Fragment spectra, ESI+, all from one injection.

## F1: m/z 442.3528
144.0655: 100.00 <C6H10NO3+>
176.0917: 59.38 <C7H14NO4+>
116.0708: 37.21 <C5H10NO2+>
84.0450: 34.89 <C4H6NO+>
158.0816: 31.47 <C7H12NO3+>
98.0608: 28.00 <C5H8NO+>
312.2721: 5.73
343.2585: 5.66
426.0406: 5.51
285.1443: 5.08
Annotation?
Likely formula C25H47NO5 ([M+H]+, ion C25H48NO5+). Likely class: Carboxylic acids and derivatives. It comes off at 11.6 min.
Candidates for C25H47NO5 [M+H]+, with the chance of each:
dimethyl (2S)-2-(octadecanoylamino)pentanedioate, CCCCCCCCCCCCCCCCCC(=O)NC(CCC(=O)OC)C(=O)OC: 0.46
something else: 0.54

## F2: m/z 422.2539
405.2281: 100.00 <C23H33O6+ (loss of NH3)>
373.2012: 57.18 <C22H29O5+ (loss of CH7NO)>
313.1799: 53.81 <C20H25O3+>
345.2066: 38.23 <C21H29O4+ (loss of C2H7NO2)>
355.1908: 33.69 <C22H27O4+ (loss of CH9NO2)>
341.1750: 32.40 <C21H25O4+ (loss of C2H11NO2)>
194.1175: 30.40 <C11H16NO2+>
327.1962: 29.69 <C21H27O3+ (loss of C2H9NO3)>
281.1541: 28.78
295.1694: 24.78 <C20H23O2+>
Identity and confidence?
Composition C23H36NO6+; not identified further. It comes off at 10.3 min.

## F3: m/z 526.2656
477.2118: 100.00 <C25H33O9+ (loss of CH7NO)>
339.1591: 57.08
417.1892: 51.12
445.1820: 50.49
399.1778: 49.78
459.1956: 45.36
325.1439: 40.75
119.0861: 40.70 <C9H11+>
133.1015: 40.45 <C10H13+>
107.0859: 38.99 <C8H11+>
What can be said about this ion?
Likely formula C26H36O10 ([M+NH4]+, ion C26H40NO10+). It comes off at 9.7 min.

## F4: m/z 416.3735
283.2632: 100.00 <C18H35O2+>
297.2788: 62.89 <C19H37O2+>
416.3734: 33.79 <C24H50NO4+ precursor>
95.0861: 4.24 <C7H11+>
81.0705: 3.79
Which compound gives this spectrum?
Composition C24H50NO4+; not identified further. Likely class: Fatty Acyls. It comes off at 10.6 min.

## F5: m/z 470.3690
89.0603: 100.00 <C4H9O2+>
133.0861: 55.37 <C6H13O3+>
85.1018: 20.73 <C6H13+>
177.1125: 17.20 <C8H17O4+>
453.3422: 13.46 <C23H49O8+ (loss of NH3)>
327.2011: 12.66 <C14H31O8+>
389.1981: 12.20
343.1910: 10.85
421.1759: 10.21
109.0654: 9.81 <C7H9O+>
Identity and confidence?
Likely formula C23H48O8 ([M+NH4]+, ion C23H52NO8+). Likely class: Organooxygen compounds. It comes off at 10.0 min.
Candidates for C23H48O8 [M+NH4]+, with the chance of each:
CCCCCCCCCOCCOCCOCCOCCOCCOCCOCCO: 0.26
something else: 0.74

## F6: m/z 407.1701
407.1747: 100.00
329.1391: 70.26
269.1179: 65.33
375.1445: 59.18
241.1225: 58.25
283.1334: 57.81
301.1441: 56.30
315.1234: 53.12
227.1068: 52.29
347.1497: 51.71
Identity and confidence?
No confident match or formula. It comes off at 7.0 min.

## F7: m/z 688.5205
89.0603: 100.00 <C4H9O2+>
133.0862: 77.39 <C6H13O3+>
177.1126: 20.80 <C8H17O4+>
503.3057: 13.50
87.0446: 10.08 <C4H7O2+>
221.1383: 5.12 <C10H21O5+>
131.0705: 3.87
Annotation?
Likely formula C34H70O12 ([M+NH4]+, ion C34H74NO12+). Likely class: Organooxygen compounds. It comes off at 10.5 min.
Candidates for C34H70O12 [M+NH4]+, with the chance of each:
CCCCCCCCCCCCOCCOCCOCCOCCOCCOCCOCCOCCOCCOCCOCCO: 0.36
CCCCCCCCCCC(C)OCCOCCOCCOCCOCCOCCOCCOCCOCCOCCOCCO (in silico): 0.04
something else: 0.60

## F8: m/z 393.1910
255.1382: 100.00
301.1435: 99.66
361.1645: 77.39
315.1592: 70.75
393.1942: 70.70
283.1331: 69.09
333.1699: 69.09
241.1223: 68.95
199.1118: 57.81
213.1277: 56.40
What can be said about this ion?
Not annotated. It comes off at 9.1 min.

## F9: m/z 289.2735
89.0603: 100.00
107.0708: 66.94 <C4H11O3+>
85.1019: 30.30 <C6H13+>
Which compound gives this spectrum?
Composition C17H37O3+; not identified further. It comes off at 11.1 min.

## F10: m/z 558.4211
89.0603: 100.00 <C4H9O2+>
133.0861: 53.81 <C6H13O3+>
85.1019: 17.21 <C6H13+>
177.1122: 14.18 <C8H17O4+>
117.0914: 7.62 <C6H13O2+>
215.2012: 7.53 <C13H27O2+>
107.0861: 6.71 <C8H11+>
119.0857: 5.77 <C9H11+>
259.2272: 5.55 <C15H31O3+>
509.2397: 5.51
Best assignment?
Likely formula C27H56O10 ([M+NH4]+, ion C27H60NO10+). Likely class: Organooxygen compounds. It comes off at 10.0 min.
Candidates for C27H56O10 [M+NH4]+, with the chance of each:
CCCCCCCCCOCCOCCOCCOCCOCCOCCOCCOCCOCCO: 0.19
something else: 0.81

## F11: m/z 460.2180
351.1443: 100.00 <C18H23O7+>
319.1184: 92.24
411.1660: 87.84 <C20H27O9+ (loss of CH7NO)>
273.1129: 87.55
393.1530: 84.38
333.1338: 83.01 <C18H21O6+>
379.1397: 77.05 <C19H23O8+ (loss of C2H11NO2)>
291.1233: 73.97
301.1076: 67.29
259.0967: 65.48
Best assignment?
Likely formula C21H30O10 ([M+NH4]+, ion C21H34NO10+). It comes off at 8.4 min.

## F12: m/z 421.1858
421.1874: 100.00 <C22H29O8+ precursor>
283.1336: 62.89 <C18H19O3+>
329.1389: 57.81 <C19H21O5+ (loss of C3H8O3)>
343.1544: 57.03 <C20H23O5+ (loss of C2H6O3)>
311.1281: 54.93 <C19H19O4+>
315.1596: 51.46 <C19H23O4+>
361.1644: 47.83 <C20H25O6+ (loss of C2H4O2)>
389.1595: 47.63 <C21H25O7+ (loss of CH4O)>
241.1227: 45.17 <C16H17O2+>
269.1177: 44.63 <C17H17O3+>
What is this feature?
Likely formula C22H28O8 ([M+H]+, ion C22H29O8+). It comes off at 8.4 min.

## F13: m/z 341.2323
281.2110: 100.00 <C17H29O3+ (loss of C2H4O2)>
193.1223: 89.06 <C12H17O2+>
253.1432: 68.46 <C14H21O4+ (loss of C5H12O)>
115.0392: 66.65 <C5H7O3+>
221.1171: 56.20
309.2061: 45.53 <C18H29O4+ (loss of CH4O)>
137.0597: 45.24 <C8H9O2+>
165.0546: 37.55 <C9H9O3+>
249.1848: 28.42 <C16H25O2+ (loss of C3H8O3)>
179.1066: 27.61 <C11H15O2+>
Identity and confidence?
Likely formula C19H32O5 ([M+H]+, ion C19H33O5+). It comes off at 10.6 min.

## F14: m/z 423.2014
113.0237: 100.00 <C5H5O3+>
345.1706: 71.58 <C20H25O5+ (loss of C2H6O3)>
313.1443: 69.25 <C19H21O4+>
285.1125: 64.30
271.1333: 63.52 <C17H19O3+>
373.1671: 62.09
327.1597: 61.37 <C20H23O4+ (loss of C2H8O4)>
285.1487: 60.42 <C18H21O3+>
243.1017: 57.13 <C15H15O3+>
299.1649: 57.01 <C19H23O3+>
What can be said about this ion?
Likely formula C22H30O8 ([M+H]+, ion C22H31O8+). It comes off at 7.7 min.

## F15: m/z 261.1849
261.1852: 100.00 <C17H25O2+ precursor>
219.1743: 20.73 <C15H23O+ (loss of C2H2O)>
205.1228: 9.70 <C13H17O2+ (loss of C4H8)>
159.1169: 6.98 <C12H15+>
201.1637: 6.16 <C15H21+ (loss of C2H4O2)>
145.1011: 6.12 <C11H13+>
187.1484: 5.61 <C14H19+ (loss of C3H6O2)>
163.1118: 5.26 <C11H15O+ (loss of C6H10O)>
173.1327: 4.48 <C13H17+ (loss of C4H8O2)>
187.1120: 4.35 <C13H15O+ (loss of C4H10O)>
Best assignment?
Composition C17H25O2+; not identified further. It comes off at 10.8 min.

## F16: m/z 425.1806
347.1496: 100.00 <C19H23O6+ (loss of C2H6O3)>
315.1232: 94.97 <C18H19O5+>
227.1070: 85.06 <C15H15O2+>
329.1384: 81.93 <C19H21O5+ (loss of C2H8O4)>
269.1172: 76.90
287.1281: 76.51 <C17H19O4+>
255.1018: 68.36
241.1227: 68.26 <C16H17O2+>
375.1440: 67.82 <C20H23O7+ (loss of CH6O2)>
301.1436: 66.89 <C18H21O4+>
Which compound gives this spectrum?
Composition C21H29O9+; not identified further. It comes off at 6.8 min.

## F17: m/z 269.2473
219.2109: 100.00 <C16H27+ (loss of CH6O2)>
135.1171: 78.61 <C10H15+>
237.2214: 65.58 <C16H29O+ (loss of CH4O)>
121.1015: 65.48 <C9H13+>
83.0862: 62.99 <C6H11+>
81.0705: 56.88 <C6H9+>
149.1326: 52.00
95.0861: 51.37 <C7H11+>
97.1018: 50.29 <C7H13+>
107.0860: 43.21 <C8H11+>
Best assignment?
Composition C17H33O2+; not identified further. Likely class: Fatty Acyls. It comes off at 11.6 min.
Candidates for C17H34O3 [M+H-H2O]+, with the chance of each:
methyl 7-hydroxyhexadecanoate, CCCCCCCCCC(O)CCCCCC(=O)OC: 0.07
methyl 10-hydroxyhexadecanoate, CCCCCCC(O)CCCCCCCCC(=O)OC: 0.07
methyl 8-hydroxyhexadecanoate, CCCCCCCCC(O)CCCCCCC(=O)OC: 0.06
methyl 6-hydroxyhexadecanoate, CCCCCCCCCCC(O)CCCCC(=O)OC: 0.05
methyl 9-hydroxyhexadecanoate, CCCCCCCC(O)CCCCCCCC(=O)OC: 0.03
something else: 0.72

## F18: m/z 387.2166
387.2184: 100.00 <C23H31O5+ precursor>
355.1909: 85.06 <C22H27O4+ (loss of CH4O)>
295.1698: 73.00 <C20H23O2+ (loss of C3H8O3)>
327.1962: 71.78 <C21H27O3+ (loss of C2H4O2)>
267.1385: 60.94 <C18H19O2+>
295.1330: 57.18
327.1589: 56.88 <C20H23O4+ (loss of C3H8O)>
309.1854: 51.07 <C21H25O2+ (loss of C2H6O3)>
171.1170: 46.14 <C13H15+>
253.1227: 44.41 <C17H17O2+>
What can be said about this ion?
Composition C23H31O5+; not identified further. It comes off at 10.2 min.

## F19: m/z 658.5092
89.0603: 100.00 <C4H9O2+>
133.0861: 48.93 <C6H13O3+>
177.1123: 15.87 <C8H17O4+>
85.1018: 13.15 <C6H13+>
117.0913: 8.06 <C6H13O2+>
87.0447: 6.85 <C4H7O2+>
271.2635: 4.53 <C17H35O2+>
97.1018: 3.51 <C7H13+>
315.2891: 3.35
641.4828: 3.26
Identity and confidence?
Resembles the [M+NH4]+ spectrum of Polidocanol (CCCCCCCCCCCCOCCOCCOCCOCCOCCOCCOCCOCCOCCO, m/z 600.4681); the precursor differs by +C3H6O. Formula C33H68O11, [M+NH4]+. The scaffold is a hypothesis. It comes off at 11.0 min.

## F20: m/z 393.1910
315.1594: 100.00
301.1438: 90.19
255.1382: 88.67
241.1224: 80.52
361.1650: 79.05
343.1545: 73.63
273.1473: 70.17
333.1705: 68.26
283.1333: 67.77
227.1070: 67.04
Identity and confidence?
No annotation. It comes off at 8.5 min.

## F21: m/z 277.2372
89.0603: 100.00
151.0966: 27.88 <C6H15O4+>
85.1018: 21.17 <C6H13+>
133.0861: 19.17
107.0707: 3.93
Which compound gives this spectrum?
Composition C15H33O4+; not identified further. Likely class: Organooxygen compounds. It comes off at 10.0 min.

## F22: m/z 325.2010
113.0965: 100.00 <C7H13O+>
141.0911: 78.56 <C8H13O2+>
237.1122: 58.74 <C13H17O4+ (loss of C5H12O)>
219.1018: 11.59
191.1068: 11.46 <C12H15O2+>
265.1800: 11.14 <C16H25O3+ (loss of C2H4O2)>
151.0391: 10.53 <C8H7O3+>
153.0548: 9.97 <C8H9O3+>
325.2024: 8.87 <C18H29O5+ precursor>
195.1019: 7.55 <C11H15O3+>
What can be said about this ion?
Composition C18H29O5+; not identified further. It comes off at 8.5 min.

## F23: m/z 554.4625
89.0603: 100.00
133.0861: 58.01
85.1018: 17.40 <C6H13+>
177.1123: 15.89
537.4364: 10.58 <C29H61O8+ (loss of NH3)>
327.2012: 9.84 <C14H31O8+>
97.1017: 7.04 <C7H13+>
83.0862: 5.27 <C6H11+>
299.2947: 4.93
117.0914: 4.92 <C6H13O2+>
Best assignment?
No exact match. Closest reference: Polidocanol, CCCCCCCCCCCCOCCOCCOCCOCCOCCOCCOCCOCCOCCO ([M+NH4]+ 600.4681), shifted by -46.0055 (-CH2O2). Formula C29H60O8, [M+NH4]+. The formula is firmer than the structure. It comes off at 11.5 min.

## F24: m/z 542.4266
89.0603: 100.00 <C4H9O2+>
133.0862: 56.05 <C6H13O3+>
85.1019: 17.11 <C6H13+>
177.1123: 16.70 <C8H17O4+>
215.1281: 9.39 <C11H19O4+>
371.2272: 8.20 <C16H35O9+>
283.2639: 8.12 <C18H35O2+>
525.3975: 7.40
117.0912: 7.17 <C6H13O2+>
109.1017: 6.51 <C8H13+>
Identity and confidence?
Likely formula C27H56O9 ([M+NH4]+, ion C27H60NO9+). Likely class: Organooxygen compounds. It comes off at 10.6 min.
Candidates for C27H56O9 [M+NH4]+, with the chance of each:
CCCCCCCCCCCOCCOCCOCCOCCOCCOCCOCCOCCO: 0.52
something else: 0.48

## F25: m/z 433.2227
433.2252: 100.00 <C24H33O7+ precursor>
281.1536: 46.58 <C19H21O2+>
341.1753: 42.63 <C21H25O4+ (loss of C3H8O3)>
119.0859: 42.19 <C9H11+>
401.1955: 41.50 <C23H29O6+ (loss of CH4O)>
323.1645: 39.99 <C21H23O3+>
107.0861: 33.47 <C8H11+>
295.1697: 32.13 <C20H23O2+>
263.1439: 31.01
355.1907: 30.76 <C22H27O4+ (loss of C2H6O3)>
Identity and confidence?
Composition C24H33O7+; not identified further. It comes off at 10.1 min.

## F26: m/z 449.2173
311.1642: 100.00 <C20H23O3+>
297.1488: 95.94 <C19H21O3+>
339.1592: 95.04 <C21H23O4+>
251.1444: 90.48 <C18H19O+>
371.1833: 88.90
241.1226: 87.50 <C16H17O2+>
237.1286: 86.33 <C17H17O+>
325.1436: 83.89
357.1712: 81.68 <C21H25O5+ (loss of C3H8O3)>
417.1931: 79.47 <C23H29O7+ (loss of CH4O)>
What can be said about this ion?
Composition C24H33O8+; not identified further. It comes off at 9.5 min.

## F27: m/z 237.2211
237.2214: 100.00 <C16H29O+ precursor>
83.0496: 14.38 <C5H7O+>
95.0860: 8.17 <C7H11+>
125.0960: 7.41 <C8H13O+>
111.0918: 7.20
111.0807: 7.09 <C7H11O+>
112.0872: 6.85
107.0859: 6.68 <C8H11+>
153.1273: 6.66 <C10H17O+ (loss of C6H12)>
123.1168: 5.57 <C9H15+>
Identity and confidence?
Composition C16H29O+; not identified further. It comes off at 11.0 min.

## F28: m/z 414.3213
144.0657: 100.00 <C6H10NO3+>
176.0919: 59.57 <C7H14NO4+>
116.0710: 53.22 <C5H10NO2+>
84.0450: 39.99 <C4H6NO+>
158.0813: 27.59 <C7H12NO3+>
98.0605: 22.61 <C5H8NO+>
159.0653: 6.21 <C7H11O4+>
95.0861: 3.26
414.3210: 3.13 <C23H44NO5+ precursor>
Which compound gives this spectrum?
Likely formula C23H43NO5 ([M+H]+, ion C23H44NO5+). Likely class: Carboxylic acids and derivatives. It comes off at 11.2 min.
Candidates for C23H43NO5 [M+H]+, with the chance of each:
dimethyl 2-(hexadecanoylamino)pentanedioate, CCCCCCCCCCCCCCCC(=O)NC(CCC(=O)OC)C(=O)OC: 0.30
something else: 0.70

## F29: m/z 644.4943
89.0603: 100.00 <C4H9O2+>
133.0860: 64.36 <C6H13O3+>
177.1122: 19.40 <C8H17O4+>
85.1018: 16.04 <C6H13+>
117.0913: 9.82 <C6H13O2+>
257.2475: 8.42 <C16H33O2+>
87.0446: 7.65 <C4H7O2+>
627.4680: 5.76 <C32H67O11+ (loss of NH3)>
301.2735: 5.06 <C18H37O3+>
97.1017: 4.92 <C7H13+>
What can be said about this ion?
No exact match. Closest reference: Polidocanol, CCCCCCCCCCCCOCCOCCOCCOCCOCCOCCOCCOCCOCCO ([M+NH4]+ 600.4681), shifted by +44.0262 (+C2H4O). That gives C32H66O11 ([M+NH4]+). The scaffold is a hypothesis. It comes off at 10.8 min.

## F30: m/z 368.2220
368.2226: 100.00 <C23H30NO3+ precursor>
350.2119: 45.21 <C23H28NO2+ (loss of H2O)>
308.2019: 6.41 <C21H26NO+ (loss of C2H4O2)>
119.0860: 4.54 <C9H11+>
266.1190: 3.85 <C17H16NO2+>
280.1347: 3.73 <C18H18NO2+ (loss of C5H12O)>
273.2207: 3.51
290.1920: 3.19 <C21H24N+ (loss of C2H6O3)>
252.1017: 3.11 <C16H14NO2+>
95.0860: 3.06 <C7H11+>
Annotation?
Composition C23H30NO3+; not identified further. It comes off at 10.7 min.

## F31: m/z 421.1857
421.1890: 100.00 <C22H29O8+ precursor>
343.1548: 80.71 <C20H23O5+ (loss of C2H6O3)>
283.1332: 67.63 <C18H19O3+>
325.1440: 66.41 <C20H21O4+ (loss of C2H8O4)>
297.1485: 60.86 <C19H21O3+>
227.1070: 59.26 <C15H15O2+>
403.1772: 58.64 <C22H27O7+ (loss of H2O)>
371.1497: 58.05 <C21H23O6+ (loss of CH6O2)>
255.1384: 57.15 <C17H19O2+>
269.1178: 54.34 <C17H17O3+>
Annotation?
Likely formula C22H28O8 ([M+H]+, ion C22H29O8+). It comes off at 7.0 min.

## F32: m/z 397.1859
287.1283: 100.00 <C17H19O4+>
259.1334: 98.34 <C16H19O3+>
319.1544: 89.84 <C18H23O5+ (loss of C2H6O3)>
301.1436: 79.83 <C18H21O4+ (loss of C2H8O4)>
245.1176: 79.69 <C15H17O3+>
241.1227: 79.30
231.1017: 69.43 <C14H15O3+>
305.1387: 62.30 <C17H21O5+ (loss of C3H8O3)>
259.0970: 61.08
227.1071: 59.86
Best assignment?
Likely formula C20H28O8 ([M+H]+, ion C20H29O8+). It comes off at 7.5 min.

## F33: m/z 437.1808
437.1815: 100.00 <C22H29O9+ precursor>
345.1337: 55.03 <C19H21O6+ (loss of C3H8O3)>
359.1492: 50.83 <C20H23O6+ (loss of C2H6O3)>
327.1229: 49.71 <C19H19O5+>
299.1285: 48.80 <C18H19O4+>
285.1126: 46.90 <C17H17O4+>
405.1517: 45.56
281.1176: 41.21
271.1330: 41.02 <C17H19O3+>
253.1232: 40.16 <C17H17O2+>
Which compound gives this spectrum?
Composition C22H29O9+; not identified further. It comes off at 7.7 min.

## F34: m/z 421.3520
89.0603: 100.00
133.0861: 64.26
239.1483: 21.68
149.0233: 14.38
195.1232: 12.59 <C8H19O5+>
85.1018: 12.57 <C6H13+>
111.0809: 8.40 <C7H11O+>
143.1072: 7.24 <C8H15O2+>
177.1128: 6.83
196.1266: 6.28
Which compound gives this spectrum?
Likely formula C23H48O6 ([M+H]+, ion C23H49O6+). Likely class: Organooxygen compounds. It comes off at 11.1 min.
Candidates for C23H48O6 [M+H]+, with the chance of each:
2-[2-[2-[2-(2-tridecoxyethoxy)ethoxy]ethoxy]ethoxy]ethanol, CCCCCCCCCCCCCOCCOCCOCCOCCOCCO: 0.16
CCCCCCCCCCCC(C)OCCOCCOCCOCCOCCO (in silico): 0.08
something else: 0.76

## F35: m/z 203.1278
83.0861: 100.00 <C6H11+>
111.0807: 79.25 <C7H11O+ (loss of C3H8O3)>
189.1121: 61.43 <C9H17O4+ (loss of CH2)>
139.0753: 41.36 <C8H11O2+ (loss of C2H8O2)>
157.0859: 38.53 <C8H13O3+ (loss of C2H6O)>
143.1066: 15.89 <C8H15O2+ (loss of C2H4O2)>
171.1015: 8.18 <C9H15O3+ (loss of CH4O)>
129.0911: 7.24 <C7H13O2+ (loss of C3H6O2)>
93.0704: 6.12 <C7H9+>
121.0650: 5.06 <C8H9O+ (loss of C2H10O3)>
What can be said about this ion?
Likely formula C10H18O4 ([M+H]+, ion C10H19O4+). Likely class: Fatty Acyls. It comes off at 8.2 min.
Candidates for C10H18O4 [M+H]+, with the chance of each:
8-ethoxy-8-oxooctanoic acid, CCOC(=O)CCCCCCC(=O)O: 0.18
Dimethyl suberate, COC(=O)CCCCCCC(=O)OC: 0.13
Sebacic acid, O=C(O)CCCCCCCCC(=O)O: 0.09
COC(=O)CCCCCCCC(=O)O: 0.08
something else: 0.52

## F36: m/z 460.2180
333.1337: 100.00 <C18H21O6+>
393.1548: 83.84 <C20H25O8+ (loss of CH9NO2)>
273.1127: 82.76
411.1694: 74.02
305.1389: 70.80
351.1443: 66.16 <C18H23O7+>
379.1394: 65.92 <C19H23O8+ (loss of C2H11NO2)>
365.1617: 64.94
361.1287: 63.09 <C19H21O7+ (loss of C2H13NO3)>
301.1075: 62.16
Annotation?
Likely formula C21H30O10 ([M+NH4]+, ion C21H34NO10+). It comes off at 7.7 min.

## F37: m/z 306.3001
107.0708: 100.00 <C4H11O3+>
89.0603: 95.02
289.2750: 17.97 <C17H37O3+ (loss of NH3)>
85.1018: 17.07 <C6H13+>
163.1328: 6.09 <C8H19O3+>
83.0859: 3.67
97.1019: 3.62
288.1630: 3.04
Annotation?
Likely formula C17H36O3 ([M+NH4]+, ion C17H40NO3+). Likely class: Organooxygen compounds. It comes off at 11.1 min.
Candidates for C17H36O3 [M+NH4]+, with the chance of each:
2-(2-tridecoxyethoxy)ethanol, CCCCCCCCCCCCCOCCOCCO: 0.16
2-[2-(11-methyldodecoxy)ethoxy]ethanol, CC(C)CCCCCCCCCCOCCOCCO: 0.08
CCC(C)CCCCCCCCCOCCOCCO (in silico): 0.03
something else: 0.73

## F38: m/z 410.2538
361.2014: 100.00 <C21H29O5+ (loss of CH7NO)>
273.1854: 37.67 <C18H25O2+>
315.1959: 35.52 <C20H27O3+ (loss of C2H9NO3)>
343.1908: 33.84 <C21H27O4+ (loss of CH9NO2)>
361.1633: 30.76
333.1693: 28.61
301.1434: 25.66
301.1804: 25.02 <C19H25O3+>
283.1694: 24.18 <C19H23O2+>
229.1227: 23.84
Best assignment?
Likely formula C22H32O6 ([M+NH4]+, ion C22H36NO6+). It comes off at 10.0 min.

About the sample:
Source given for the study: environmental samples
Acquired on: Q Exactive
Preparation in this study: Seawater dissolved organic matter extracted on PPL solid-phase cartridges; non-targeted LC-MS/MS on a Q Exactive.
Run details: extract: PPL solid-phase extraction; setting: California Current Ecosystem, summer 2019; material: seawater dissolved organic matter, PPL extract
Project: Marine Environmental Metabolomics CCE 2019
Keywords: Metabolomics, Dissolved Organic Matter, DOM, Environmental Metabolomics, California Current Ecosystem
